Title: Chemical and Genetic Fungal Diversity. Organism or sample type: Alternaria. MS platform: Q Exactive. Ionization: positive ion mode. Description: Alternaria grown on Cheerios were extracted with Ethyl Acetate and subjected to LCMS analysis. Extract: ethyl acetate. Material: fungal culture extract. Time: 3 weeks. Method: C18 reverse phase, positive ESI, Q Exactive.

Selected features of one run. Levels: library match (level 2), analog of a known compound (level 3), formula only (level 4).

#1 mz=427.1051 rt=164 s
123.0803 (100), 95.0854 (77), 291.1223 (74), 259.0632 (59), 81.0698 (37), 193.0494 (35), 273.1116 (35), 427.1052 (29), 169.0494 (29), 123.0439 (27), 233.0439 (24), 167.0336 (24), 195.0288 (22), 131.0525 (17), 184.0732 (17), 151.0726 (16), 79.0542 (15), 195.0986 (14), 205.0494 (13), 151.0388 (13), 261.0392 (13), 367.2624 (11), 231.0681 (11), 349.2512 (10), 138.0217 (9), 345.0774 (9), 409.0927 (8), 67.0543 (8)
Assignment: The ion is C19H23O9S+. Likely class: Macrolides and analogues.
Peak assignments: 427.1052 C19H23O9S+ precursor; 291.1223 C16H19O5+; 273.1116 C16H17O4+; 261.0392 C13H9O6+; 259.0632 C11H15O5S+; 233.0439 C12H9O5+; 231.0681 C10H15O4S+; 205.0494 C11H9O4+; 195.0288 C9H7O5+; 193.0494 C10H9O4+; 184.0732 C9H12O4+•; 169.0494 C8H9O4+; 167.0336 C8H7O4+; 151.0388 C8H7O3+; 131.0525 C6H11OS+; 123.0803 C8H11O+; 123.0439 C7H7O2+; 95.0854 C7H11+; 81.0698 C6H9+; 79.0542 C6H7+; 67.0543 C5H7+

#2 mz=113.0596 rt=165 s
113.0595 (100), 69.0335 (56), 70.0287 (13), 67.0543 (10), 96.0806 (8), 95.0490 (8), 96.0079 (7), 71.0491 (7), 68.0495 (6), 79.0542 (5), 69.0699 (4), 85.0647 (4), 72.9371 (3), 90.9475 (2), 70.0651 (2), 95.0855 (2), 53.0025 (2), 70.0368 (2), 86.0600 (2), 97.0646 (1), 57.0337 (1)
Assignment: The ion is C6H9O2+.
Chance of each structure for C6H10O3 [M+H-H2O]+: (Hydroxyethyl)methacrylate, C=C(C)C(=O)OCCO: 0.14; other: 0.86
Peak assignments: 113.0595 C6H9O2+ precursor; 95.0490 C6H7O+ (loss of H2O); 85.0647 C5H9O+ (loss of CO); 71.0491 C4H7O+ (loss of C2H2O); 69.0699 C5H9+ (loss of CO2); 69.0335 C4H5O+ (loss of C2H4O); 67.0543 C5H7+ (loss of CH2O2)

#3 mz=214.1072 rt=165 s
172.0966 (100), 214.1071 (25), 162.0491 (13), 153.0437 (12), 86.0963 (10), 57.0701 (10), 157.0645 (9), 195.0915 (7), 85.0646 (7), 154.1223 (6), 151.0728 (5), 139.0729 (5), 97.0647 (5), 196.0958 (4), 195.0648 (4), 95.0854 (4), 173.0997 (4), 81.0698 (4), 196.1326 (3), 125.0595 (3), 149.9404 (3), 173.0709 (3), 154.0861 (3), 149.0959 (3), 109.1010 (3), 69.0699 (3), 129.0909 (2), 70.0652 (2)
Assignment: The ion is C10H16NO4+.
Peak assignments: 214.1071 C10H16NO4+ precursor; 196.0958 C10H14NO3+ (loss of H2O); 172.0966 C8H14NO3+ (loss of C2H2O); 97.0647 C6H9O+; 95.0854 C7H11+; 86.0963 C5H12N+; 85.0646 C5H9O+; 57.0701 C4H9+

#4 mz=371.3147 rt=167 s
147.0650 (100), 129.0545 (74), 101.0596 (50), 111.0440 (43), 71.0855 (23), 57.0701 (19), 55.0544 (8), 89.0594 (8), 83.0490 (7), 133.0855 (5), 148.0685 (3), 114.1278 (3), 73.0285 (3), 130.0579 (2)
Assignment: Di(2-ethylhexyl) adipate, C22H42O4, [M+H]+, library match (level 2). SMILES CCCCC(CC)COC(=O)CCCCC(=O)OCC(CC)CCCC. Class: Fatty Acyls.
Peak assignments: 147.0650 C6H11O4+; 129.0545 C6H9O3+; 111.0440 C6H7O2+; 101.0596 C5H9O2+; 71.0855 C5H11+; 57.0701 C4H9+ from *CCCC; 55.0544 C4H7+

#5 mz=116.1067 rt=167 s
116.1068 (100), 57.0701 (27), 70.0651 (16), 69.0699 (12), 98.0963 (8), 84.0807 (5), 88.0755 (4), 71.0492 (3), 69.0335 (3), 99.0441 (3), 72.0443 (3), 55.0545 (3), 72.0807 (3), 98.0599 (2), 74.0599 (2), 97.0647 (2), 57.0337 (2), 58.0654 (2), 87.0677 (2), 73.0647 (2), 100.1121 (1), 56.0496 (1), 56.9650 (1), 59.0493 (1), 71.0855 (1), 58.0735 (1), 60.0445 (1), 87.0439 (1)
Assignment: The ion is C6H14NO+.
Peak assignments: 116.1068 C6H14NO+ precursor; 98.0963 C6H12N+ (loss of H2O); 88.0755 C4H10NO+ (loss of C2H4); 84.0807 C5H10N+ (loss of CH4O); 74.0599 C3H8NO+ (loss of C3H6); 73.0647 C4H9O+ (loss of C2H5N); 72.0807 C4H10N+ (loss of C2H4O); 72.0443 C3H6NO+ (loss of C3H8); 71.0855 C5H11+ (loss of CH3NO); 71.0492 C4H7O+ (loss of C2H7N); 70.0651 C4H8N+ (loss of C2H6O); 69.0699 C5H9+ (loss of CH5NO); 59.0493 C3H7O+ (loss of C3H7N); 58.0654 C3H8N+ (loss of C3H6O); 57.0701 C4H9+ (loss of C2H5NO); 57.0337 C3H5O+ (loss of C3H9N); 56.0496 C3H6N+ (loss of C3H8O); 55.0545 C4H7+ (loss of C2H7NO)

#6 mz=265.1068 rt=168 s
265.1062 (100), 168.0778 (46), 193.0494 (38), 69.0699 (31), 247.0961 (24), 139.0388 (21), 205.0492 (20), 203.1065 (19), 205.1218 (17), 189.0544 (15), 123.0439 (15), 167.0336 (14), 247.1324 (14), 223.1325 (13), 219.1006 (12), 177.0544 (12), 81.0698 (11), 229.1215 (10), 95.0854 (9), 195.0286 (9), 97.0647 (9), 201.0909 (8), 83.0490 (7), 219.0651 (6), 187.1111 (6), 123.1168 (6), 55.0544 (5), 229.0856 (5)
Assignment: The ion is C14H17O5+.
Peak assignments: 265.1062 C14H17O5+ precursor; 247.0961 C14H15O4+ (loss of H2O); 229.0856 C14H13O3+ (loss of 2 H2O); 219.1006 C13H15O3+ (loss of CH2O2); 219.0651 C12H11O4+ (loss of C2H6O); 205.0492 C11H9O4+ (loss of C3H8O); 203.1065 C13H15O2+ (loss of CH2O3); 201.0909 C13H13O2+ (loss of CH2O2 + H2O); 195.0286 C9H7O5+ (loss of C5H10); 193.0494 C10H9O4+ (loss of C4H8O); 189.0544 C11H9O3+ (loss of C3H8O2); 187.1111 C13H15O+ (loss of CH2O4); 177.0544 C10H9O3+ (loss of C4H8O2); 168.0778 C9H12O3+•; 167.0336 C8H7O4+ (loss of C6H10O); 139.0388 C7H7O3+; 123.0439 C7H7O2+; 97.0647 C6H9O+; 95.0854 C7H11+; 83.0490 C5H7O+; 81.0698 C6H9+; 69.0699 C5H9+; 55.0544 C4H7+

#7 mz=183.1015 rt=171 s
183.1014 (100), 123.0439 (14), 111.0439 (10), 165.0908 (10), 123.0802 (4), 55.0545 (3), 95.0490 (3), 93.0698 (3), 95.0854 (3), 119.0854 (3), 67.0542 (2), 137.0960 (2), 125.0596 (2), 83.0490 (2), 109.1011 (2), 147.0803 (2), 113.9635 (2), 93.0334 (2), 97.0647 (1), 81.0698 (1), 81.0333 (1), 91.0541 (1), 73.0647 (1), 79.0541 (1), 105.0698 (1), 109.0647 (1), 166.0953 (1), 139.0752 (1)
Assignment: The ion is C10H15O3+.
Peak assignments: 183.1014 C10H15O3+ precursor; 165.0908 C10H13O2+ (loss of H2O); 147.0803 C10H11O+ (loss of 2 H2O); 139.0752 C8H11O2+ (loss of C2H4O); 137.0960 C9H13O+ (loss of CH2O2); 125.0596 C7H9O2+ (loss of C3H6O); 123.0802 C8H11O+ (loss of C2H4O2); 123.0439 C7H7O2+ (loss of C3H8O); 119.0854 C9H11+ (loss of CH2O2 + H2O); 111.0439 C6H7O2+ (loss of C4H8O); 109.1011 C8H13+ (loss of C2H2O3); 109.0647 C7H9O+ (loss of C3H6O2); 105.0698 C8H9+ (loss of C2H6O3); 97.0647 C6H9O+ (loss of C4H6O2); 95.0854 C7H11+ (loss of C3H4O3); 95.0490 C6H7O+ (loss of C4H8O2); 93.0698 C7H9+ (loss of C3H6O3); 93.0334 C6H5O+ (loss of C4H10O2); 91.0541 C7H7+ (loss of C3H8O3); 83.0490 C5H7O+; 81.0698 C6H9+; 81.0333 C5H5O+; 79.0541 C6H7+; 73.0647 C4H9O+; 67.0542 C5H7+; 55.0545 C4H7+

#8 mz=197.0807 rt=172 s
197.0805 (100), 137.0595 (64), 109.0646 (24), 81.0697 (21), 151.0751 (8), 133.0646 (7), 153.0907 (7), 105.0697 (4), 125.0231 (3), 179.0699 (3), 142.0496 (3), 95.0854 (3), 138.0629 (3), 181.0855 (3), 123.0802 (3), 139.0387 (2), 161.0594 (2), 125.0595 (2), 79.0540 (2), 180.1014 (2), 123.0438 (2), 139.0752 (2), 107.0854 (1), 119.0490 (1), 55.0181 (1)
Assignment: Level 3: related to the [M+H]+ ion of Terrein, CCCC1CC(=O)C(=O)C1=O, with +C2H2O (+42.0106 Da). Ion C10H13O4+, neutral C10H12O4. Suggests an acetyl group added. The formula is firmer than the structure.
Peak assignments: 197.0805 C10H13O4+ precursor; 179.0699 C10H11O3+ (loss of H2O); 161.0594 C10H9O2+ (loss of 2 H2O); 151.0751 C9H11O2+ (loss of CH2O2); 137.0595 C8H9O2+ (loss of C2H4O2); 133.0646 C9H9O+ (loss of CH2O2 + H2O); 123.0802 C8H11O+ (loss of C2H2O3); 119.0490 C8H7O+ (loss of C2H6O3); 109.0646 C7H9O+ (loss of C3H4O3); 81.0697 C6H9+; 79.0540 C6H7+

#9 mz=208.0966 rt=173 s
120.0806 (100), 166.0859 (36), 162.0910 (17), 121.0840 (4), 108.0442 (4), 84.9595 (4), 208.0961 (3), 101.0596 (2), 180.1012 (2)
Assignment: Level 2: N-acetylphenylalanine | C11H13NO3 | [M+H]+ | CC(=O)NC(Cc1ccccc1)C(=O)O.
Peak assignments: 208.0961 C11H14NO3+ precursor; 166.0859 C9H12NO2+ (loss of C2H2O); 162.0910 C10H12NO+ (loss of CH2O2); 120.0806 C8H10N+ phenylalanine immonium

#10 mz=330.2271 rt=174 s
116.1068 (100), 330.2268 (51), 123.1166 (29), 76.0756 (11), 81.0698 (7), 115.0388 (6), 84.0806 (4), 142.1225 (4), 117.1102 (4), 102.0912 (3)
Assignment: C17H32NO5+; most likely C17H31NO5 as [M+H]+. No structure assigned. Likely class: Fatty Acyls.
Chance of each structure for C17H31NO5 [M+H]+: COCCN1C(C)(C)CC(OC(=O)CCCC(=O)O)CC1(C)C (in silico): 0.09; COCCN1C(C)(C)CC(OC(=O)CCC(=O)OC)CC1(C)C (in silico): 0.06; other: 0.85
Peak assignments: 330.2268 C17H32NO5+ precursor; 142.1225 C8H16NO+; 123.1166 C9H15+; 116.1068 C6H14NO+; 115.0388 C5H7O3+; 84.0806 C5H10N+; 81.0698 C6H9+; 76.0756 C3H10NO+

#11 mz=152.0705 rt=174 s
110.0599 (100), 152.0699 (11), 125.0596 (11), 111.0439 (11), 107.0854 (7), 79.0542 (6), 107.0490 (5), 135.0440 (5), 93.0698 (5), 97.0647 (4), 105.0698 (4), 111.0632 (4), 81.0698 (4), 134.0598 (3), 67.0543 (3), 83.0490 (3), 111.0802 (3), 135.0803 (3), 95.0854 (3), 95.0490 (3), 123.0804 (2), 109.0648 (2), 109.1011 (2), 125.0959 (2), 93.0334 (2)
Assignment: The ion is C8H10NO2+.
Peak assignments: 152.0699 C8H10NO2+ precursor; 135.0440 C8H7O2+ (loss of NH3); 125.0596 C7H9O2+ (loss of HCN); 111.0439 C6H7O2+ (loss of C2H3N); 110.0599 C6H8NO+ (loss of C2H2O); 107.0490 C7H7O+ (loss of CH3NO); 97.0647 C6H9O+ (loss of C2HNO); 93.0698 C7H9+ (loss of CHNO2); 79.0542 C6H7+ (loss of C2H3NO2)

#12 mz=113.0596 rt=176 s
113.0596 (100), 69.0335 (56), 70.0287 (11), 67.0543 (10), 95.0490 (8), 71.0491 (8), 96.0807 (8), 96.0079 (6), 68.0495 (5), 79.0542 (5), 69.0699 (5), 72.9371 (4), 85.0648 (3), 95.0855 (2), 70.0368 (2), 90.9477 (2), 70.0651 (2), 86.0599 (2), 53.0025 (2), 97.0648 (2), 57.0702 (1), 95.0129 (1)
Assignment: The ion is C6H9O2+. Possibly formed in the source.
Peak assignments: 113.0596 C6H9O2+ precursor; 95.0490 C6H7O+ (loss of H2O); 85.0648 C5H9O+ (loss of CO); 71.0491 C4H7O+ (loss of C2H2O); 69.0699 C5H9+ (loss of CO2); 69.0335 C4H5O+ (loss of C2H4O); 67.0543 C5H7+ (loss of CH2O2)

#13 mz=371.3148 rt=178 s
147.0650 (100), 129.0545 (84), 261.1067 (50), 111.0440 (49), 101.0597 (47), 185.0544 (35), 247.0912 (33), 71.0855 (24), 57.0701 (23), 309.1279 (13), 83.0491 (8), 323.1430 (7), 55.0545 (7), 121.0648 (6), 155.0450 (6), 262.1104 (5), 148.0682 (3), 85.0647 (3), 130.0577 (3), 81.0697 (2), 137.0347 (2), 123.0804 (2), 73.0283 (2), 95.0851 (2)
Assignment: [M+H]+ of C22H42O4: Di(2-ethylhexyl) adipate, CCCCC(CC)COC(=O)CCCCC(=O)OCC(CC)CCCC, or an isomer much like it. Likely class: Fatty Acyls.
Chance of each structure for C22H42O4 [M+H]+: Di(2-ethylhexyl) adipate, CCCCC(CC)COC(=O)CCCCC(=O)OCC(CC)CCCC: 0.42; other: 0.58
Peak assignments: 147.0650 C6H11O4+; 129.0545 C6H9O3+; 121.0648 C8H9O+; 111.0440 C6H7O2+; 101.0597 C5H9O2+; 83.0491 C5H7O+; 71.0855 C5H11+; 57.0701 C4H9+; 55.0545 C4H7+

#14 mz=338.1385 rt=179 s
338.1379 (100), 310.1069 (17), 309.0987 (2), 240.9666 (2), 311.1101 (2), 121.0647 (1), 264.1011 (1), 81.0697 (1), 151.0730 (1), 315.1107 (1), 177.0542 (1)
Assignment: Tentative composition C20H20NO4+.
Peak assignments: 338.1379 C20H20NO4+ precursor; 310.1069 C18H16NO4+ (loss of C2H4); 309.0987 C18H15NO4+•; 264.1011 C17H14NO2+ (loss of C3H6O2); 121.0647 C8H9O+; 81.0697 C6H9+

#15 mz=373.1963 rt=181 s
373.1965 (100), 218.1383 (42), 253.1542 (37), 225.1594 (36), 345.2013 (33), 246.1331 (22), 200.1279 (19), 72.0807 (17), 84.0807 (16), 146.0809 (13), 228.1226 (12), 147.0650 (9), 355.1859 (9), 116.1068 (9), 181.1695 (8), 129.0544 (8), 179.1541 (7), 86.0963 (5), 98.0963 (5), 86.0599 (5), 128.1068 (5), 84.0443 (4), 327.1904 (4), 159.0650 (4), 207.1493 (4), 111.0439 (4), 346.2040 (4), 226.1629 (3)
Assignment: C17H29N2O7+; most likely C17H28N2O7 as [M+H]+. No structure assigned.
Peak assignments: 373.1965 C17H29N2O7+ precursor; 355.1859 C17H27N2O6+ (loss of H2O); 345.2013 C16H29N2O6+ (loss of CO); 327.1904 C16H27N2O5+ (loss of CH2O2); 253.1542 C13H21N2O3+; 246.1331 C11H20NO5+; 228.1226 C11H18NO4+; 225.1594 C12H21N2O2+; 218.1383 C10H20NO4+; 207.1493 C12H19N2O+; 200.1279 C10H18NO3+; 181.1695 C11H21N2+; 179.1541 C11H19N2+; 159.0650 C7H11O4+; 147.0650 C6H11O4+; 146.0809 C6H12NO3+; 129.0544 C6H9O3+; 128.1068 C7H14NO+; 116.1068 C6H14NO+; 111.0439 C6H7O2+; 98.0963 C6H12N+; 86.0963 C5H12N+; 86.0599 C4H8NO+; 84.0807 C5H10N+; 84.0443 C4H6NO+; 72.0807 C4H10N+

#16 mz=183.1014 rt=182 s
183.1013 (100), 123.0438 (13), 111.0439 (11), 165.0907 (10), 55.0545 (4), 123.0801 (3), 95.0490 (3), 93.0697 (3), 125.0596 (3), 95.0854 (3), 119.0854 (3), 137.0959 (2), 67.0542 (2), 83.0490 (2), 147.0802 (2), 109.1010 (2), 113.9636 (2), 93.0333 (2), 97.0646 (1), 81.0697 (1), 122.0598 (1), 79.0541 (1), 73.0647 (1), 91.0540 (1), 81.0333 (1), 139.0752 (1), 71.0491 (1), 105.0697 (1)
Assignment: The ion is C10H15O3+.
Peak assignments: 183.1013 C10H15O3+ precursor; 165.0907 C10H13O2+ (loss of H2O); 147.0802 C10H11O+ (loss of 2 H2O); 139.0752 C8H11O2+ (loss of C2H4O); 137.0959 C9H13O+ (loss of CH2O2); 125.0596 C7H9O2+ (loss of C3H6O); 123.0801 C8H11O+ (loss of C2H4O2); 123.0438 C7H7O2+ (loss of C3H8O); 119.0854 C9H11+ (loss of CH2O2 + H2O); 111.0439 C6H7O2+ (loss of C4H8O); 109.1010 C8H13+ (loss of C2H2O3); 105.0697 C8H9+ (loss of C2H6O3); 97.0646 C6H9O+ (loss of C4H6O2); 95.0854 C7H11+ (loss of C3H4O3); 95.0490 C6H7O+ (loss of C4H8O2); 93.0697 C7H9+ (loss of C3H6O3); 93.0333 C6H5O+ (loss of C4H10O2); 91.0540 C7H7+ (loss of C3H8O3); 83.0490 C5H7O+; 81.0697 C6H9+; 81.0333 C5H5O+; 79.0541 C6H7+; 73.0647 C4H9O+; 71.0491 C4H7O+; 67.0542 C5H7+; 55.0545 C4H7+

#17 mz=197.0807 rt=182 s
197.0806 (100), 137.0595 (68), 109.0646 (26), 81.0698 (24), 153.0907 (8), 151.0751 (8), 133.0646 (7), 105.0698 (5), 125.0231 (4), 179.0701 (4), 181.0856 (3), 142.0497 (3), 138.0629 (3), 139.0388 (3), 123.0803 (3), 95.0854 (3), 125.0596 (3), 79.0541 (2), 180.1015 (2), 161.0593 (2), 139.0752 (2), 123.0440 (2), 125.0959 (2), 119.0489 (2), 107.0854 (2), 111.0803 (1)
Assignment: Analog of Terrein (CCCC1CC(=O)C(=O)C1=O); mass difference +42.0106, +C2H2O. So [M+H]+ of C10H12O4. The link is tentative.
Peak assignments: 197.0806 C10H13O4+ precursor; 179.0701 C10H11O3+ (loss of H2O); 161.0593 C10H9O2+ (loss of 2 H2O); 151.0751 C9H11O2+ (loss of CH2O2); 137.0595 C8H9O2+ (loss of C2H4O2); 133.0646 C9H9O+ (loss of CH2O2 + H2O); 123.0803 C8H11O+ (loss of C2H2O3); 119.0489 C8H7O+ (loss of C2H6O3); 109.0646 C7H9O+ (loss of C3H4O3); 81.0698 C6H9+; 79.0541 C6H7+

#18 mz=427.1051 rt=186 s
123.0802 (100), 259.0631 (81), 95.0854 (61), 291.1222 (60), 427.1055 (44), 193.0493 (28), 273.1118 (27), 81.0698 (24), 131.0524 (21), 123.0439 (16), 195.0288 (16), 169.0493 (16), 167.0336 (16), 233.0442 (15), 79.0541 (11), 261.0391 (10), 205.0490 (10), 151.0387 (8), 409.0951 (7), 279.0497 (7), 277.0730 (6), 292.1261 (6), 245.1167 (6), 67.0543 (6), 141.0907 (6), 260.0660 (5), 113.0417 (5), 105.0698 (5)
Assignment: C19H23O9S+; most likely C19H22O9S as [M+H]+. No structure assigned. Likely class: Macrolides and analogues.
Chance of each structure for C19H22O9S [M+H]+: CC1CCCC(S(=O)CC(=O)C(=O)O)CC(=O)c2c(O)cc(O)cc2CC(=O)O1 (in silico): 0.07; Cyclosulfoxicurvularin, CC1CCCC2C(C(=O)c3c(O)cc(O)cc3CC(=O)O1)C(O)(C(=O)O)C[S+]2[O-]: 0.05; other: 0.88
Peak assignments: 427.1055 C19H23O9S+ precursor; 409.0951 C19H21O8S+ (loss of H2O); 291.1222 C16H19O5+; 279.0497 C13H11O7+; 277.0730 C11H17O6S+; 273.1118 C16H17O4+; 261.0391 C13H9O6+; 259.0631 C11H15O5S+; 245.1167 C15H17O3+; 233.0442 C12H9O5+; 205.0490 C11H9O4+; 195.0288 C9H7O5+; 193.0493 C10H9O4+; 169.0493 C8H9O4+; 167.0336 C8H7O4+; 151.0387 C8H7O3+; 141.0907 C8H13O2+; 131.0524 C6H11OS+; 123.0802 C8H11O+; 123.0439 C7H7O2+; 113.0417 C6H9S+; 105.0698 C8H9+; 95.0854 C7H11+; 81.0698 C6H9+; 79.0541 C6H7+; 67.0543 C5H7+

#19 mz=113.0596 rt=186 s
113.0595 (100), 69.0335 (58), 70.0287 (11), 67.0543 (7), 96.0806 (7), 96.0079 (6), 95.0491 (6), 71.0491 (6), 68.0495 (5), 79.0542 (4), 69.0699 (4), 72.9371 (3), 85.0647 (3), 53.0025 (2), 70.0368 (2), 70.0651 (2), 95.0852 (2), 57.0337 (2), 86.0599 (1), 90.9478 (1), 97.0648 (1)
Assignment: The ion is C6H9O2+.
Chance of each structure for C6H10O3 [M+H-H2O]+: (Hydroxyethyl)methacrylate, C=C(C)C(=O)OCCO: 0.14; other: 0.86
Peak assignments: 113.0595 C6H9O2+ precursor; 95.0491 C6H7O+ (loss of H2O); 85.0647 C5H9O+ (loss of CO); 71.0491 C4H7O+ (loss of C2H2O); 69.0699 C5H9+ (loss of CO2); 69.0335 C4H5O+ (loss of C2H4O); 67.0543 C5H7+ (loss of CH2O2)

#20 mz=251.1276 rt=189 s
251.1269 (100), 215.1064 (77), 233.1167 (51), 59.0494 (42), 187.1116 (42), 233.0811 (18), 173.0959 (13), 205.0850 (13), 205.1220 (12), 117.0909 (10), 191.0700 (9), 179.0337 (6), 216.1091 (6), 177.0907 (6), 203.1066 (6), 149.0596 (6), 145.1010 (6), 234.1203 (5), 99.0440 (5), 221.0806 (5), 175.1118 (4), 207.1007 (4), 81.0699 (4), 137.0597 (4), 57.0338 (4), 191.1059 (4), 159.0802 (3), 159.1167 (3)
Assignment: C14H19O4+; most likely C14H18O4 as [M+H]+. No structure assigned.
Peak assignments: 251.1269 C14H19O4+ precursor; 233.1167 C14H17O3+ (loss of H2O); 221.0806 C12H13O4+ (loss of C2H6); 215.1064 C14H15O2+ (loss of 2 H2O); 207.1007 C12H15O3+ (loss of C2H4O); 205.1220 C13H17O2+ (loss of CH2O2); 205.0850 C12H13O3+ (loss of C2H6O); 203.1066 C13H15O2+ (loss of CH4O2); 191.1059 C12H15O2+ (loss of C2H4O2); 191.0700 C11H11O3+ (loss of C3H8O); 187.1116 C13H15O+ (loss of CH2O2 + H2O); 179.0337 C9H7O4+ (loss of C5H12); 177.0907 C11H13O2+ (loss of C3H6O2); 175.1118 C12H15O+ (loss of C2H4O3); 173.0959 C12H13O+ (loss of C2H6O3); 159.1167 C12H15+ (loss of C2H4O4); 159.0802 C11H11O+ (loss of C3H8O3); 149.0596 C9H9O2+; 145.1010 C11H13+; 137.0597 C8H9O2+; 117.0909 C6H13O2+; 99.0440 C5H7O2+; 81.0699 C6H9+; 59.0494 C3H7O+; 57.0338 C3H5O+

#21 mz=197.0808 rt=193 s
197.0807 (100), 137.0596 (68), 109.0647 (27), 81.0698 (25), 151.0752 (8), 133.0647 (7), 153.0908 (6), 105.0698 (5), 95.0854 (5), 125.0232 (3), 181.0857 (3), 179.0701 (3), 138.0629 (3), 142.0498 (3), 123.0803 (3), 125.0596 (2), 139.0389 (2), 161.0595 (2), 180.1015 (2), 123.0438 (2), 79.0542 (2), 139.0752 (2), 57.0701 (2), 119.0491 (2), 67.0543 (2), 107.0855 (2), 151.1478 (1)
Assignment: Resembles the [M+H]+ spectrum of Terrein (CCCC1CC(=O)C(=O)C1=O, m/z 155.0703); the precursor differs by +C2H2O. So [M+H]+ of C10H12O4. The formula is firmer than the structure.
Peak assignments: 197.0807 C10H13O4+ precursor; 179.0701 C10H11O3+ (loss of H2O); 161.0595 C10H9O2+ (loss of 2 H2O); 151.0752 C9H11O2+ (loss of CH2O2); 137.0596 C8H9O2+ (loss of C2H4O2); 133.0647 C9H9O+ (loss of CH2O2 + H2O); 123.0803 C8H11O+ (loss of C2H2O3); 119.0491 C8H7O+ (loss of C2H6O3); 109.0647 C7H9O+ (loss of C3H4O3); 81.0698 C6H9+; 79.0542 C6H7+

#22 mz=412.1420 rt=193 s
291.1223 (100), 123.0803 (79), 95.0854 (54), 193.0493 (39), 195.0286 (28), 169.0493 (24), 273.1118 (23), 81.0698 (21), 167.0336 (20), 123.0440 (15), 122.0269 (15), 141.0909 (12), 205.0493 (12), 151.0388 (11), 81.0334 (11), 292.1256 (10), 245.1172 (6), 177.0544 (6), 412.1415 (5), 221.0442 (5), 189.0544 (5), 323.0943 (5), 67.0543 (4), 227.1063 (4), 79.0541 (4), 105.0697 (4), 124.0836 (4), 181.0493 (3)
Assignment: C19H26NO7S+; most likely C19H25NO7S as [M+H]+. No structure assigned. Likely class: Macrolides and analogues.
Chance of each structure for C19H25NO7S [M+H]+: CC1CCCC(SCC(N)C(=O)O)CC(=O)c2c(O)cc(O)cc2CC(=O)O1 (in silico): 0.22; other: 0.78
Peak assignments: 412.1415 C19H26NO7S+ precursor; 323.0943 C16H19O5S+ (loss of C3H7NO2); 291.1223 C16H19O5+; 273.1118 C16H17O4+; 245.1172 C15H17O3+; 227.1063 C15H15O2+; 221.0442 C11H9O5+; 205.0493 C11H9O4+; 195.0286 C9H7O5+; 193.0493 C10H9O4+; 189.0544 C11H9O3+; 177.0544 C10H9O3+; 169.0493 C8H9O4+; 167.0336 C8H7O4+; 151.0388 C8H7O3+; 141.0909 C8H13O2+; 123.0803 C8H11O+; 123.0440 C7H7O2+; 122.0269 C3H8NO2S+; 95.0854 C7H11+; 81.0698 C6H9+; 81.0334 C5H5O+; 67.0543 C5H7+
